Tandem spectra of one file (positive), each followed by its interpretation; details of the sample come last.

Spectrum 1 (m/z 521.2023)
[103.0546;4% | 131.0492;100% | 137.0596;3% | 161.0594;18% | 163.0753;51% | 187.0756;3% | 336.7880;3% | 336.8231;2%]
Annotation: Ion formula C26H33O11+; adduct and structure open. Confidence 1.00. tR 3.4 min.
Peaks:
131.0492 C9H7O+
161.0594 C10H9O2+
163.0753 C10H11O2+

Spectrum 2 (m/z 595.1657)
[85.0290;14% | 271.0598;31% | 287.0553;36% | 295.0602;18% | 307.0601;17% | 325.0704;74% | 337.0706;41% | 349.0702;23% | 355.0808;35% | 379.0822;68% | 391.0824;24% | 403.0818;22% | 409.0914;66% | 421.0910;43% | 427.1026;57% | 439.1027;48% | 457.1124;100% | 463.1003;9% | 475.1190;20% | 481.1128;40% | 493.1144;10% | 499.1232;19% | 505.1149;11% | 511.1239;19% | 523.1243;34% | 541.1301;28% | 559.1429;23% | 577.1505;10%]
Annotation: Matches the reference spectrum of Vicenin 2. Formula C27H30O15, ion [M+H]+, structure OCC1OC(c2c(O)c(C3OC(CO)C(O)C(O)C3O)c(O)c3c(=O)cc(-c4ccc(O)cc4)oc23)C(O)C(O)C1O. tR 3.4 min.
Peaks:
85.0290 C4H5O2+
287.0553 C15H11O6+
295.0602 C17H11O5+
307.0601 C18H11O5+
325.0704 C18H13O6+
337.0706 C19H13O6+
355.0808 C19H15O7+
427.1026 C22H19O9+ (C5H12O6 lost)
457.1124 C23H21O10+ (C4H10O5 lost)
481.1128 C25H21O10+ (C2H10O5 lost)
493.1144 C26H21O10+ (CH10O5 lost)
499.1232 C25H23O11+ (C2H8O4 lost)
505.1149 C27H21O10+ (H10O5 lost)
511.1239 C26H23O11+ (CH8O4 lost)
523.1243 C27H23O11+ (H8O4 lost)
559.1429 C27H27O13+ (2 H2O lost)

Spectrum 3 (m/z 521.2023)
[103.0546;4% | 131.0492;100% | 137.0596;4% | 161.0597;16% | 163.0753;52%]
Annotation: Ion formula C26H33O11+; adduct and structure open. Confidence 1.00. tR 3.5 min.
Peaks:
103.0546 C8H7+
131.0492 C9H7O+
161.0597 C10H9O2+
163.0753 C10H11O2+

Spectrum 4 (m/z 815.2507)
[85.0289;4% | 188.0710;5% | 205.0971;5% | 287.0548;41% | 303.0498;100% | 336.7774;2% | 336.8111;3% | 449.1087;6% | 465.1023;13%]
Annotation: No confident match or formula. tR 3.4 min.

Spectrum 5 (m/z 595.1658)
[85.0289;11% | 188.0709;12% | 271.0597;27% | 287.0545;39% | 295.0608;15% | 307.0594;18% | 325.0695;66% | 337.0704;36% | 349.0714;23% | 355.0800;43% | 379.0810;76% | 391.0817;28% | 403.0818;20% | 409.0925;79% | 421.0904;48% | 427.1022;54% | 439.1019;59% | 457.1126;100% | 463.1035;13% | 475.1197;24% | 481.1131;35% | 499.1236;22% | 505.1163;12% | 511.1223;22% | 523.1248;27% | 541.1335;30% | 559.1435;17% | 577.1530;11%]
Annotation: [M+H]+, C27H30O15, O=c1cc(-c2ccc(O)cc2)oc2c(C3OC(CO)C(O)C(O)C3O)c(O)c(C3OC(CO)C(O)C(O)C3O)c(O)c12, Vicenin 2 [level 2] Regioisomers cannot be ruled out by MS2. tR 3.4 min.
Peaks:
85.0289 C4H5O2+
287.0545 C15H11O6+
295.0608 C17H11O5+
307.0594 C18H11O5+
337.0704 C19H13O6+
427.1022 C22H19O9+ (C5H12O6 lost)
457.1126 C23H21O10+ (C4H10O5 lost)
463.1035 C25H19O9+ (C2H12O6 lost)
481.1131 C25H21O10+ (C2H10O5 lost)
499.1236 C25H23O11+ (C2H8O4 lost)
511.1223 C26H23O11+ (CH8O4 lost)
523.1248 C27H23O11+ (H8O4 lost)
541.1335 C27H25O12+ (3 H2O lost)
559.1435 C27H27O13+ (2 H2O lost)

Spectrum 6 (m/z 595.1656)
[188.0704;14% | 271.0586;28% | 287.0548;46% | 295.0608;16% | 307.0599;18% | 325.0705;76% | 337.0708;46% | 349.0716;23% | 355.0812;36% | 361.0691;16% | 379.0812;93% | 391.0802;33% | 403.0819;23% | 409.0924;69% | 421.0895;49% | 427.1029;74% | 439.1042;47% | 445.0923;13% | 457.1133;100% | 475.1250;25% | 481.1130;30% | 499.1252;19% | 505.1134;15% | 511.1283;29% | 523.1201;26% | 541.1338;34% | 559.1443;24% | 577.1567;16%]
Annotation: Neutral formula C27H30O15 ([M+H]+); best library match Vicenin 2, SMILES O=c1cc(-c2ccc(O)cc2)oc2c(C3OC(CO)C(O)C(O)C3O)c(O)c(C3OC(CO)C(O)C(O)C3O)c(O)c12. tR 3.4 min.
Peaks:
287.0548 C15H11O6+
295.0608 C17H11O5+
307.0599 C18H11O5+
325.0705 C18H13O6+
337.0708 C19H13O6+
355.0812 C19H15O7+
427.1029 C22H19O9+ (C5H12O6 lost)
445.0923 C25H17O8+ (C2H14O7 lost)
457.1133 C23H21O10+ (C4H10O5 lost)
481.1130 C25H21O10+ (C2H10O5 lost)
499.1252 C25H23O11+ (C2H8O4 lost)
505.1134 C27H21O10+ (H10O5 lost)
541.1338 C27H25O12+ (3 H2O lost)
559.1443 C27H27O13+ (2 H2O lost)

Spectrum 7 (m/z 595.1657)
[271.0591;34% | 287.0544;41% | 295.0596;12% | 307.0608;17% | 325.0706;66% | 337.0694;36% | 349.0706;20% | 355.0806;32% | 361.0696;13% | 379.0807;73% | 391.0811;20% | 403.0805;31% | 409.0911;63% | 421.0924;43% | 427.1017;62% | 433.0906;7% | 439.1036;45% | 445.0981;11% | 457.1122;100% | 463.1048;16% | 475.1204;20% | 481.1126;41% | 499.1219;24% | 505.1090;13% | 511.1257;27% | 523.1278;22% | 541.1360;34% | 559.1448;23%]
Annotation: [M+H]+ of Vicenin 2 (C27H30O15); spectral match. O=c1cc(-c2ccc(O)cc2)oc2c(C3OC(CO)C(O)C(O)C3O)c(O)c(C3OC(CO)C(O)C(O)C3O)c(O)c12. tR 3.4 min.
Peaks:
287.0544 C15H11O6+
295.0596 C17H11O5+
307.0608 C18H11O5+
325.0706 C18H13O6+
355.0806 C19H15O7+
427.1017 C22H19O9+ (C5H12O6 lost)
433.0906 C24H17O8+ (C3H14O7 lost)
445.0981 C18H21O13+ (C9H10O2 lost)
457.1122 C23H21O10+ (C4H10O5 lost)
481.1126 C25H21O10+ (C2H10O5 lost)
499.1219 C25H23O11+ (C2H8O4 lost)
511.1257 C26H23O11+ (CH8O4 lost)
541.1360 C27H25O12+ (3 H2O lost)
559.1448 C27H27O13+ (2 H2O lost)

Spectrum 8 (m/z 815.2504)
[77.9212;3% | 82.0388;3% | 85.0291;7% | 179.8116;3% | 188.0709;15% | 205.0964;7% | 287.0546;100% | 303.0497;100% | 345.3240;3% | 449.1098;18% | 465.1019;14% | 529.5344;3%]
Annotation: No annotation. tR 3.4 min.

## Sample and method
Species: Baptisia
Mass spectrometer: Orbitrap Fusion
Setting: botanical garden, adult live plants
Study: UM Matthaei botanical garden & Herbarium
Tags: Plant peptides
